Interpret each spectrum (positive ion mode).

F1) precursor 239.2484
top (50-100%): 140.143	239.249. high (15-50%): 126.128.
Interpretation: Likely formula C15H30N2 ([M+H]+, ion C15H31N2+). Estimated probability 0.98. RT 21 s.
Peaks:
- m/z 126.128 C8H16N+ loss of C7H15N
- m/z 140.143 C9H18N+ loss of C6H13N
- m/z 239.249 C15H31N2+ (precursor)

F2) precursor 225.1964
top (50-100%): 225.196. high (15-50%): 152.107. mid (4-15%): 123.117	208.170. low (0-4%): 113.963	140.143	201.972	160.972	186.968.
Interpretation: Likely formula C13H24N2O ([M+H]+, ion C13H25N2O+). Estimated probability 0.95. RT 31 s.
Possible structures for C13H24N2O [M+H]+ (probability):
- 0.47 C=C(C)C(=O)NC1CC(C)(C)NC(C)(C)C1
- 0.20 1-(2,2,6,6-tetramethylpiperidin-4-yl)pyrrolidin-2-one, CC1(C)CC(N2CCCC2=O)CC(C)(C)N1
- 0.06 N-(2,2,6,6-tetramethylpiperidin-4-yl)but-2-enamide, CC=CC(=O)NC1CC(C)(C)NC(C)(C)C1
- 0.04 CC1(C)CC(NC(=O)C2CC2)CC(C)(C)N1
- 0.23 something else
Peaks:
- m/z 123.117 C9H15+ loss of C4H10N2O
- m/z 140.143 C9H18N+ loss of C4H7NO
- m/z 152.107 C9H14NO+ loss of C4H11N
- m/z 208.170 C13H22NO+ loss of NH3
- m/z 225.196 C13H25N2O+ (precursor)

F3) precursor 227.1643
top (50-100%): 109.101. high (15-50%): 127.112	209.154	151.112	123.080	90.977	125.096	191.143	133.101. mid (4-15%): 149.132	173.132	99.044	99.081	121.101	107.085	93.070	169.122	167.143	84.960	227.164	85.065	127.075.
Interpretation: Likely formula C13H22O3 ([M+H]+, ion C13H23O3+). Estimated probability 0.89. RT 164 s.
Possible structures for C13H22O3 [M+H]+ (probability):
- 0.14 6,6-dimethyl-2,5,10-undecanetrione, CC(=O)CCCC(C)(C)C(=O)CCC(C)=O
- 0.86 something else
Peaks:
- m/z 85.065 C5H9O+ loss of C8H14O2
- m/z 93.070 C7H9+ loss of C6H14O3
- m/z 99.044 C5H7O2+ loss of C8H16O
- m/z 99.081 C6H11O+ loss of C7H12O2
- m/z 107.085 C8H11+ loss of C5H12O3
- m/z 109.101 C8H13+ loss of C5H10O3
- m/z 121.101 C9H13+ loss of C4H10O3
- m/z 123.080 C8H11O+ loss of C5H12O2
- m/z 125.096 C8H13O+ loss of C5H10O2
- m/z 127.075 C7H11O2+ loss of C6H12O
- m/z 127.112 C8H15O+ loss of C5H8O2
- m/z 133.101 C10H13+ loss of C3H10O3
- m/z 149.132 C11H17+ loss of C2H6O3
- m/z 151.112 C10H15O+ loss of C3H8O2
- m/z 167.143 C11H19O+ loss of C2H4O2
- m/z 169.122 C10H17O2+ loss of C3H6O
- m/z 173.132 C13H17+ loss of 3 H2O
- m/z 191.143 C13H19O+ loss of 2 H2O
- m/z 209.154 C13H21O2+ loss of H2O
- m/z 227.164 C13H23O3+ (precursor)

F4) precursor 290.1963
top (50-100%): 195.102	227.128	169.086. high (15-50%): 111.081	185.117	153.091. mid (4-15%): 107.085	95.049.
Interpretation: Likely formula C14H24O5 ([M+NH4]+, ion C14H28NO5+). Estimated probability 0.99. RT 181 s.
Peaks:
- m/z 95.049 C6H7O+ loss of C8H21NO4
- m/z 107.085 C8H11+ loss of C6H17NO5
- m/z 111.081 C7H11O+ loss of C7H17NO4
- m/z 153.091 C9H13O2+ loss of C5H15NO3
- m/z 185.117 C10H17O3+ loss of C4H11NO2
- m/z 195.102 C11H15O3+ loss of C3H13NO2
- m/z 227.128 C12H19O4+ loss of C2H9NO

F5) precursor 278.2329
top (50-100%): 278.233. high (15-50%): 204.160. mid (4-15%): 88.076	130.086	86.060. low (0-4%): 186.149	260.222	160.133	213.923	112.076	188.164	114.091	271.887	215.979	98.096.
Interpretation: Likely formula C14H31NO4 ([M+H]+, ion C14H32NO4+). Estimated probability 1.00. RT 183 s.
Possible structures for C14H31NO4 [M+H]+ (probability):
- 0.44 1-butoxy-3-[(3-butoxy-2-hydroxypropyl)amino]propan-2-ol, CCCCOCC(O)CNCC(O)COCCCC
- 0.56 something else
Peaks:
- m/z 86.060 C4H8NO+ loss of C10H24O3
- m/z 88.076 C4H10NO+ loss of C10H22O3
- m/z 112.076 C6H10NO+ loss of C8H22O3
- m/z 114.091 C6H12NO+ loss of C8H20O3
- m/z 130.086 C6H12NO2+ loss of C8H20O2
- m/z 160.133 C8H18NO2+ loss of C6H14O2
- m/z 188.164 C10H22NO2+ loss of C4H10O2
- m/z 204.160 C10H22NO3+ loss of C4H10O
- m/z 260.222 C14H30NO3+ loss of H2O
- m/z 278.233 C14H32NO4+ (precursor)

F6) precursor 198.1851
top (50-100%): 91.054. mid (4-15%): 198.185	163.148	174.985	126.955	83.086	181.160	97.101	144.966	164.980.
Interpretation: The ion is C12H24NO+. Estimated probability 0.99. RT 217 s.
Peaks:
- m/z 83.086 C6H11+ loss of C6H13NO
- m/z 91.054 C7H7+ loss of C5H17NO
- m/z 97.101 C7H13+ loss of C5H11NO
- m/z 163.148 C12H19+ loss of H2O + NH3
- m/z 181.160 C12H21O+ loss of NH3
- m/z 198.185 C12H24NO+ (precursor)

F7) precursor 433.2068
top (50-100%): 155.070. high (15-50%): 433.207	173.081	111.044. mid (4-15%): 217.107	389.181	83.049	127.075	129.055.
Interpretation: The ion is C20H33O10+. Estimated probability 0.94. RT 218 s.
Peaks:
- m/z 83.049 C5H7O+
- m/z 111.044 C6H7O2+
- m/z 127.075 C7H11O2+
- m/z 129.055 C6H9O3+
- m/z 155.070 C8H11O3+
- m/z 173.081 C8H13O4+
- m/z 217.107 C10H17O5+
- m/z 389.181 C18H29O9+ loss of C2H4O
- m/z 433.207 C20H33O10+ (precursor)

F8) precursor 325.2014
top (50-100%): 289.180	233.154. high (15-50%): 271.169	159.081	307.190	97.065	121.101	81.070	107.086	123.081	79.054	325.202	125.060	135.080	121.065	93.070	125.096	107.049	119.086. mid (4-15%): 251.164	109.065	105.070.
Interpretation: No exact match. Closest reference: FA 18:2;O3 ([M+H-H2O]+ 311.2217), shifted by +13.9793 (+O -H2). 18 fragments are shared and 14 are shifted. Ion formula C18H29O5+. The formula is firmer than the structure. RT 240 s.
Peaks:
- m/z 79.054 C6H7+
- m/z 81.070 C6H9+
- m/z 93.070 C7H9+
- m/z 97.065 C6H9O+
- m/z 105.070 C8H9+
- m/z 107.049 C7H7O+
- m/z 107.086 C8H11+
- m/z 109.065 C7H9O+
- m/z 119.086 C9H11+
- m/z 121.065 C8H9O+
- m/z 121.101 C9H13+
- m/z 123.081 C8H11O+
- m/z 125.060 C7H9O2+
- m/z 125.096 C8H13O+
- m/z 135.080 C9H11O+ loss of C9H18O4
- m/z 159.081 C11H11O+ loss of C7H18O4
- m/z 271.169 C18H23O2+ loss of 3 H2O
- m/z 289.180 C18H25O3+ loss of 2 H2O
- m/z 307.190 C18H27O4+ loss of H2O
- m/z 325.202 C18H29O5+ (precursor)

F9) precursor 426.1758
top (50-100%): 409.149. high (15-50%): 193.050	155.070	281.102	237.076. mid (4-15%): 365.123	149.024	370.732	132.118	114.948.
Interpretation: Likely formula C20H24O9 ([M+NH4]+, ion C20H28NO9+). Estimated probability 0.94. RT 243 s.
Possible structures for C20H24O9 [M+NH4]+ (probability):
- 0.10 O=C1CCCCC(=O)OCCOC(=O)c2cccc(c2)C(=O)OCCOCCO1
- 0.05 O=C1CCCCC(=O)OCCOC(=O)c2ccccc2C(=O)OCCOCCO1
- 0.85 something else
Peaks:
- m/z 149.024 C8H5O3+
- m/z 155.070 C8H11O3+
- m/z 193.050 C10H9O4+
- m/z 237.076 C12H13O5+ loss of C8H15NO4
- m/z 281.102 C14H17O6+ loss of C6H11NO3
- m/z 365.123 C18H21O8+ loss of C2H7NO
- m/z 409.149 C20H25O9+ loss of NH3

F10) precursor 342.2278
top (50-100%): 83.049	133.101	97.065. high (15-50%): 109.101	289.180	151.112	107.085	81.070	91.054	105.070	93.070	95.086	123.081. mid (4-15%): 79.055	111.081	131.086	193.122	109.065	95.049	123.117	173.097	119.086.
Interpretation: Likely formula C18H28O5 ([M+NH4]+, ion C18H32NO5+). Estimated probability 0.96. RT 247 s.
Peaks:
- m/z 79.055 C6H7+
- m/z 81.070 C6H9+
- m/z 83.049 C5H7O+
- m/z 91.054 C7H7+
- m/z 93.070 C7H9+
- m/z 95.049 C6H7O+
- m/z 95.086 C7H11+
- m/z 97.065 C6H9O+
- m/z 105.070 C8H9+
- m/z 107.085 C8H11+
- m/z 109.065 C7H9O+
- m/z 109.101 C8H13+
- m/z 111.081 C7H11O+
- m/z 119.086 C9H11+
- m/z 123.081 C8H11O+
- m/z 123.117 C9H15+
- m/z 131.086 C10H11+
- m/z 133.101 C10H13+
- m/z 151.112 C10H15O+ loss of C8H17NO4
- m/z 173.097 C12H13O+ loss of C6H19NO4
- m/z 193.122 C12H17O2+ loss of C6H15NO3
- m/z 289.180 C18H25O3+ loss of 2 H2O + NH3

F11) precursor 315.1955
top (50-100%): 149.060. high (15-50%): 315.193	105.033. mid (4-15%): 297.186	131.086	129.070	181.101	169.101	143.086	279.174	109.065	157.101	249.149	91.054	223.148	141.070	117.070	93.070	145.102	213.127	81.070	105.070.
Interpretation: The ion is C20H27O3+. Estimated probability 0.99. RT 248 s.
Peaks:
- m/z 81.070 C6H9+
- m/z 91.054 C7H7+
- m/z 93.070 C7H9+
- m/z 105.033 C7H5O+
- m/z 105.070 C8H9+
- m/z 109.065 C7H9O+
- m/z 117.070 C9H9+ loss of C11H18O3
- m/z 129.070 C10H9+ loss of C10H18O3
- m/z 131.086 C10H11+ loss of C10H16O3
- m/z 141.070 C11H9+ loss of C9H18O3
- m/z 143.086 C11H11+ loss of C9H16O3
- m/z 145.102 C11H13+ loss of C9H14O3
- m/z 149.060 C9H9O2+ loss of C11H18O
- m/z 157.101 C12H13+ loss of C8H14O3
- m/z 169.101 C13H13+ loss of C7H14O3
- m/z 181.101 C14H13+ loss of C6H14O3
- m/z 213.127 C15H17O+ loss of C5H10O2
- m/z 223.148 C17H19+ loss of C3H8O3
- m/z 249.149 C15H21O3+ loss of C5H6
- m/z 279.174 C20H23O+ loss of 2 H2O
- m/z 297.186 C20H25O2+ loss of H2O
- m/z 315.193 C20H27O3+ (precursor)

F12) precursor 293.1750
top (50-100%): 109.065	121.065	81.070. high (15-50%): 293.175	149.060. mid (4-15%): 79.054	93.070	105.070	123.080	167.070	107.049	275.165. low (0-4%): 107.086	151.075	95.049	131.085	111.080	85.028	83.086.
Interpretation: The ion is C17H25O4+. Estimated probability 0.99. RT 250 s.
Possible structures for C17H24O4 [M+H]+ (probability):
- 0.07 Trichodermin, CC(=O)OC1CC2OC3C=C(C)CCC3(C)C1(C)C21CO1
- 0.04 Streptoglyceride H, CC=CC=CC=CC12OCC(CC)C3OCC(O)(CO1)C32
- 0.89 something else
Peaks:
- m/z 79.054 C6H7+
- m/z 81.070 C6H9+
- m/z 93.070 C7H9+
- m/z 105.070 C8H9+ loss of C9H16O4
- m/z 107.049 C7H7O+ loss of C10H18O3
- m/z 109.065 C7H9O+ loss of C10H16O3
- m/z 121.065 C8H9O+ loss of C9H16O3
- m/z 123.080 C8H11O+ loss of C9H14O3
- m/z 149.060 C9H9O2+ loss of C8H16O2
- m/z 167.070 C9H11O3+ loss of C8H14O
- m/z 275.165 C17H23O3+ loss of H2O
- m/z 293.175 C17H25O4+ (precursor)

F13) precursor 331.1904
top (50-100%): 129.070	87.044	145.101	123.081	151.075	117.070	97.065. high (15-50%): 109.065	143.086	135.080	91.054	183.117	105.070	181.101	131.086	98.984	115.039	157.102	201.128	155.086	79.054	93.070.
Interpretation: The ion is C20H27O4+. Estimated probability 1.00. RT 257 s.
Peaks:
- m/z 79.054 C6H7+
- m/z 87.044 C4H7O2+
- m/z 91.054 C7H7+
- m/z 93.070 C7H9+
- m/z 97.065 C6H9O+
- m/z 105.070 C8H9+
- m/z 109.065 C7H9O+
- m/z 115.039 C5H7O3+
- m/z 117.070 C9H9+
- m/z 123.081 C8H11O+
- m/z 129.070 C10H9+
- m/z 131.086 C10H11+
- m/z 135.080 C9H11O+ loss of C11H16O3
- m/z 143.086 C11H11+ loss of C9H16O4
- m/z 145.101 C11H13+ loss of C9H14O4
- m/z 151.075 C9H11O2+ loss of C11H16O2
- m/z 155.086 C12H11+ loss of C8H16O4
- m/z 157.102 C12H13+ loss of C8H14O4
- m/z 181.101 C14H13+ loss of C6H14O4
- m/z 183.117 C14H15+ loss of C6H12O4
- m/z 201.128 C14H17O+ loss of C6H10O3

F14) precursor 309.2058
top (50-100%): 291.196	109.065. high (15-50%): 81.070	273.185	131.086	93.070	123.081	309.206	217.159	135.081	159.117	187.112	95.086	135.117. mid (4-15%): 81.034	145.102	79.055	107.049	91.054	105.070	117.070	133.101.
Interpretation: Level 3: related to the [M+H]+ ion of nandrolone, CC12CCC3C4=C(CCC3C1CCC2O)CC(=O)CC4, with +H2O2 (+34.0055 Da). 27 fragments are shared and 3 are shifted. Likely C18H28O4, observed as [M+H]+. The scaffold is a hypothesis. RT 265 s.
Peaks:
- m/z 79.055 C6H7+
- m/z 81.070 C6H9+
- m/z 91.054 C7H7+
- m/z 93.070 C7H9+
- m/z 95.086 C7H11+
- m/z 105.070 C8H9+
- m/z 107.049 C7H7O+
- m/z 109.065 C7H9O+
- m/z 117.070 C9H9+ loss of C9H20O4
- m/z 123.081 C8H11O+ loss of C10H18O3
- m/z 131.086 C10H11+ loss of C8H18O4
- m/z 133.101 C10H13+ loss of C8H16O4
- m/z 135.081 C9H11O+ loss of C9H18O3
- m/z 135.117 C10H15+ loss of C8H14O4
- m/z 145.102 C11H13+ loss of C7H16O4
- m/z 159.117 C12H15+ loss of C6H14O4
- m/z 273.185 C18H25O2+ loss of 2 H2O
- m/z 291.196 C18H27O3+ loss of H2O
- m/z 309.206 C18H29O4+ (precursor)

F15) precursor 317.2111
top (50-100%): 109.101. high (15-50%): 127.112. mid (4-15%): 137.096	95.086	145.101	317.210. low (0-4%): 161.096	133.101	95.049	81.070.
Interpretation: The ion is C20H29O3+. Estimated probability 1.00. RT 273 s.
Peaks:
- m/z 95.086 C7H11+
- m/z 109.101 C8H13+
- m/z 127.112 C8H15O+ loss of C12H14O2
- m/z 137.096 C9H13O+ loss of C11H16O2
- m/z 145.101 C11H13+ loss of C9H16O3
- m/z 317.210 C20H29O3+ (precursor)

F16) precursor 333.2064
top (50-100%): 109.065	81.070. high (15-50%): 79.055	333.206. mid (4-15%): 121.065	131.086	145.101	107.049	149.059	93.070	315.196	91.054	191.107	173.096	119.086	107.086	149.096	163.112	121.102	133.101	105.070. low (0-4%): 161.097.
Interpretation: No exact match. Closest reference: Nandrolone, CC12CCC3C4CCC(=O)C=C4CCC3C1CCC2O ([M+H]+ 275.2006), shifted by +58.0055 (+C2H2O2). (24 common, 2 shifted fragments) That gives C20H28O4 ([M+H]+). The link is tentative. RT 276 s.
Peaks:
- m/z 79.055 C6H7+
- m/z 81.070 C6H9+
- m/z 91.054 C7H7+
- m/z 93.070 C7H9+
- m/z 105.070 C8H9+
- m/z 107.049 C7H7O+
- m/z 107.086 C8H11+
- m/z 109.065 C7H9O+
- m/z 119.086 C9H11+
- m/z 121.102 C9H13+
- m/z 131.086 C10H11+
- m/z 133.101 C10H13+
- m/z 145.101 C11H13+ loss of C9H16O4
- m/z 149.059 C9H9O2+ loss of C11H20O2
- m/z 149.096 C10H13O+ loss of C10H16O3
- m/z 161.097 C11H13O+ loss of C9H16O3
- m/z 191.107 C12H15O2+ loss of C8H14O2
- m/z 333.206 C20H29O4+ (precursor)

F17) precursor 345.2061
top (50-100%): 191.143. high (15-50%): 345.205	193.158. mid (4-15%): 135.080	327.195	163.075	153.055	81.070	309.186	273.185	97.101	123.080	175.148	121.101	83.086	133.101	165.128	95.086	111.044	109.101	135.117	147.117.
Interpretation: The ion is C21H29O4+. Estimated probability 0.99. RT 287 s.
Peaks:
- m/z 81.070 C6H9+
- m/z 83.086 C6H11+
- m/z 95.086 C7H11+
- m/z 97.101 C7H13+
- m/z 109.101 C8H13+
- m/z 111.044 C6H7O2+
- m/z 121.101 C9H13+
- m/z 123.080 C8H11O+
- m/z 133.101 C10H13+
- m/z 135.080 C9H11O+
- m/z 135.117 C10H15+
- m/z 147.117 C11H15+ loss of C10H14O4
- m/z 153.055 C8H9O3+ loss of C13H20O
- m/z 163.075 C10H11O2+ loss of C11H18O2
- m/z 165.128 C11H17O+ loss of C10H12O3
- m/z 175.148 C13H19+ loss of C8H10O4
- m/z 191.143 C13H19O+ loss of C8H10O3
- m/z 193.158 C13H21O+ loss of C8H8O3
- m/z 273.185 C18H25O2+ loss of C3H4O2
- m/z 309.186 C21H25O2+ loss of 2 H2O
- m/z 327.195 C21H27O3+ loss of H2O
- m/z 345.205 C21H29O4+ (precursor)

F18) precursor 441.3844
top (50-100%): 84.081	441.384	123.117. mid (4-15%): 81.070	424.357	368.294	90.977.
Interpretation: Likely formula C29H48N2O ([M+H]+, ion C29H49N2O+). Estimated probability 0.79. RT 291 s.
Possible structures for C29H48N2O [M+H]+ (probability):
- 0.18 CCC=CCC=CCC=CCC=CCC=CCCCC(=O)NC1CC(C)(C)NC(C)(C)C1 (in silico)
- 0.08 CC1(C)CC(NC(=O)C2=CCC3C4CCC5CCCCC5(C)C4CCC23C)CC(C)(C)N1
- 0.03 CC(C=CC=C(C)CCC1=C(C)CCCC1(C)C)=CC(=O)NC1CC(C)(C)NC(C)(C)C1 (in silico)
- 0.71 something else
Peaks:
- m/z 81.070 C6H9+
- m/z 84.081 C5H10N+
- m/z 123.117 C9H15+
- m/z 368.294 C25H38NO+ loss of C4H11N
- m/z 424.357 C29H46NO+ loss of NH3
- m/z 441.384 C29H49N2O+ (precursor)

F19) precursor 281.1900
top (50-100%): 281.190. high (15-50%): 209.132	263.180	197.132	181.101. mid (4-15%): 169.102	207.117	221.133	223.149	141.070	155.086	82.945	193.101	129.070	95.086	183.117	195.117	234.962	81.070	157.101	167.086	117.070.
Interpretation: The ion is C20H25O+. Estimated probability 0.99. RT 294 s.
Peaks:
- m/z 81.070 C6H9+
- m/z 95.086 C7H11+ loss of C13H14O
- m/z 117.070 C9H9+ loss of C11H16O
- m/z 129.070 C10H9+ loss of C10H16O
- m/z 141.070 C11H9+ loss of C9H16O
- m/z 155.086 C12H11+ loss of C8H14O
- m/z 157.101 C12H13+ loss of C8H12O
- m/z 167.086 C13H11+ loss of C7H14O
- m/z 169.102 C13H13+ loss of C7H12O
- m/z 181.101 C14H13+ loss of C6H12O
- m/z 183.117 C14H15+ loss of C6H10O
- m/z 193.101 C15H13+ loss of C5H12O
- m/z 195.117 C15H15+ loss of C5H10O
- m/z 197.132 C15H17+ loss of C5H8O
- m/z 207.117 C16H15+ loss of C4H10O
- m/z 209.132 C16H17+ loss of C4H8O
- m/z 221.133 C17H17+ loss of C3H8O
- m/z 223.149 C17H19+ loss of C3H6O
- m/z 263.180 C20H23+ loss of H2O
- m/z 281.190 C20H25O+ (precursor)

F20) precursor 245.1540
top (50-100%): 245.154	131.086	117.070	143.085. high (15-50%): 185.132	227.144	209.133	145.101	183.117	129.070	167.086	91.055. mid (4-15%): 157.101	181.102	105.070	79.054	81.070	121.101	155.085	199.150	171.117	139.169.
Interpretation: The ion is C16H21O2+. Estimated probability 1.00. RT 295 s.
Peaks:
- m/z 79.054 C6H7+ loss of C10H14O2
- m/z 81.070 C6H9+ loss of C10H12O2
- m/z 91.055 C7H7+ loss of C9H14O2
- m/z 105.070 C8H9+ loss of C8H12O2
- m/z 117.070 C9H9+ loss of C7H12O2
- m/z 121.101 C9H13+ loss of C7H8O2
- m/z 129.070 C10H9+ loss of C6H12O2
- m/z 131.086 C10H11+ loss of C6H10O2
- m/z 143.085 C11H11+ loss of C5H10O2
- m/z 145.101 C11H13+ loss of C5H8O2
- m/z 155.085 C12H11+ loss of C4H10O2
- m/z 157.101 C12H13+ loss of C4H8O2
- m/z 167.086 C13H11+ loss of C3H10O2
- m/z 171.117 C13H15+ loss of C3H6O2
- m/z 181.102 C14H13+ loss of C2H8O2
- m/z 183.117 C14H15+ loss of C2H6O2
- m/z 185.132 C14H17+ loss of C2H4O2
- m/z 209.133 C16H17+ loss of 2 H2O
- m/z 227.144 C16H19O+ loss of H2O
- m/z 245.154 C16H21O2+ (precursor)

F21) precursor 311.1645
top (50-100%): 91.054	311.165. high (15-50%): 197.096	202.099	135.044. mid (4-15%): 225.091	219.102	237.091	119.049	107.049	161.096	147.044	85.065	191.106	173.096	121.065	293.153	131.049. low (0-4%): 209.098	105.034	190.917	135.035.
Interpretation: The ion is C20H23O3+. Estimated probability 0.99. RT 309 s.
Peaks:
- m/z 85.065 C5H9O+
- m/z 91.054 C7H7+
- m/z 107.049 C7H7O+
- m/z 119.049 C8H7O+ loss of C12H16O2
- m/z 121.065 C8H9O+ loss of C12H14O2
- m/z 131.049 C9H7O+ loss of C11H16O2
- m/z 135.044 C8H7O2+ loss of C12H16O
- m/z 147.044 C9H7O2+ loss of C11H16O
- m/z 161.096 C11H13O+ loss of C9H10O2
- m/z 173.096 C12H13O+ loss of C8H10O2
- m/z 191.106 C12H15O2+ loss of C8H8O
- m/z 197.096 C14H13O+ loss of C6H10O2
- m/z 202.099 C13H14O2+•
- m/z 219.102 C13H15O3+ loss of C7H8
- m/z 225.091 C15H13O2+ loss of C5H10O
- m/z 237.091 C16H13O2+ loss of C4H10O
- m/z 293.153 C20H21O2+ loss of H2O
- m/z 311.165 C20H23O3+ (precursor)

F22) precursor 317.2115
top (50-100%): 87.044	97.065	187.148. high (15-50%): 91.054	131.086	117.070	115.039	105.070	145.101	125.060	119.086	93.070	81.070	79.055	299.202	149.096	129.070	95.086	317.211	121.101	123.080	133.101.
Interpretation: The ion is C20H29O3+. Estimated probability 1.00. RT 312 s.
Peaks:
- m/z 79.055 C6H7+
- m/z 81.070 C6H9+
- m/z 87.044 C4H7O2+
- m/z 91.054 C7H7+
- m/z 93.070 C7H9+
- m/z 95.086 C7H11+
- m/z 97.065 C6H9O+
- m/z 105.070 C8H9+
- m/z 115.039 C5H7O3+
- m/z 117.070 C9H9+
- m/z 119.086 C9H11+ loss of C11H18O3
- m/z 121.101 C9H13+ loss of C11H16O3
- m/z 123.080 C8H11O+ loss of C12H18O2
- m/z 125.060 C7H9O2+ loss of C13H20O
- m/z 129.070 C10H9+ loss of C10H20O3
- m/z 131.086 C10H11+ loss of C10H18O3
- m/z 133.101 C10H13+ loss of C10H16O3
- m/z 145.101 C11H13+ loss of C9H16O3
- m/z 149.096 C10H13O+ loss of C10H16O2
- m/z 187.148 C14H19+ loss of C6H10O3
- m/z 299.202 C20H27O2+ loss of H2O
- m/z 317.211 C20H29O3+ (precursor)

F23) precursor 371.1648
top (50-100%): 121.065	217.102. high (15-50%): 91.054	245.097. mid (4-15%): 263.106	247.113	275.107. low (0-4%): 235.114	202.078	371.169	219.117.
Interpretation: Ion formula probably C25H23O3+. Estimated probability 0.63. RT 317 s.
Peaks:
- m/z 91.054 C7H7+
- m/z 121.065 C8H9O+
- m/z 217.102 C17H13+ loss of C8H10O3
- m/z 245.097 C18H13O+ loss of C7H10O2
- m/z 247.113 C18H15O+ loss of C7H8O2
- m/z 263.106 C18H15O2+ loss of C7H8O
- m/z 275.107 C19H15O2+ loss of C6H8O
- m/z 371.169 C25H23O3+ (precursor)

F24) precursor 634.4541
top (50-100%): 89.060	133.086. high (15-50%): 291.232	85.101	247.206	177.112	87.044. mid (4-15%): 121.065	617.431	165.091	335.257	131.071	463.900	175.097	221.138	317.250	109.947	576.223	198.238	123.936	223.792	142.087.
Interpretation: The ion is C33H64NO10+. Estimated probability 1.00. RT 324 s.
Peaks:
- m/z 85.101 C6H13+
- m/z 87.044 C4H7O2+
- m/z 89.060 C4H9O2+
- m/z 121.065 C8H9O+
- m/z 131.071 C6H11O3+
- m/z 133.086 C6H13O3+
- m/z 165.091 C10H13O2+
- m/z 175.097 C8H15O4+
- m/z 177.112 C8H17O4+
- m/z 221.138 C10H21O5+
- m/z 247.206 C17H27O+
- m/z 291.232 C19H31O2+
- m/z 335.257 C21H35O3+

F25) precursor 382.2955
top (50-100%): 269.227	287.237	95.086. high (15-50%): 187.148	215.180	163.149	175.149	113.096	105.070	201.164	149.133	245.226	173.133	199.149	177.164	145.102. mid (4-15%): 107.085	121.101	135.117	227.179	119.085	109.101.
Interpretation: Likely formula C22H36O4 ([M+NH4]+, ion C22H40NO4+). Estimated probability 0.98. RT 326 s.
Peaks:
- m/z 95.086 C7H11+
- m/z 105.070 C8H9+
- m/z 107.085 C8H11+
- m/z 109.101 C8H13+
- m/z 113.096 C7H13O+
- m/z 119.085 C9H11+
- m/z 121.101 C9H13+
- m/z 135.117 C10H15+
- m/z 145.102 C11H13+
- m/z 149.133 C11H17+
- m/z 163.149 C12H19+
- m/z 173.133 C13H17+
- m/z 175.149 C13H19+
- m/z 177.164 C13H21+
- m/z 187.148 C14H19+ loss of C8H21NO4
- m/z 199.149 C15H19+ loss of C7H21NO4
- m/z 201.164 C15H21+ loss of C7H19NO4
- m/z 245.226 C18H29+ loss of C4H11NO4
- m/z 269.227 C20H29+ loss of C2H11NO4
- m/z 287.237 C20H31O+ loss of C2H9NO3

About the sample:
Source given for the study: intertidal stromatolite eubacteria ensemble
Instrument: Q Exactive
Preparation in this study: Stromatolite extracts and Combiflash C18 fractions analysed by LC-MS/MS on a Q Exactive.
Setting: intertidal pool
Dataset: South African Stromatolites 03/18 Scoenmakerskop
